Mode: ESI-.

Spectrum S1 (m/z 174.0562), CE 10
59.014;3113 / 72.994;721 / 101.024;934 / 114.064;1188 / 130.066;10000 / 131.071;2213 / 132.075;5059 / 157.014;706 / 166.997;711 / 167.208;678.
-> Likely formula C10H9NO2 ([M-H]-, ion C10H8NO2-). It comes off at 646 s.
Assigned peaks: 59.014 C2H3O2-; 130.066 C9H8N- (loss of CO2)
Candidates for C10H9NO2 [M-H]-, with the chance of each: Indole-3-acetic acid, O=C(O)Cc1c[nH]c2ccccc12: 0.13; 2-(1H-isoindol-1-yl)acetic acid, O=C(O)CC1N=Cc2ccccc21: 0.03; something else: 0.84

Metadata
Study organism: Oryza sativa Japonica Group
Run details: cultivar: Nipponbare; dev stage: Dedifferentiated cell; tissue: Dedifferentiated Cellular calli; treatment: Dry or no_treatment, 0d; organism: Oryza sativa Japonica Group; genotype: wild-type
Data set: The hormonome datasets from callus culture of rice (Oryza sativa).
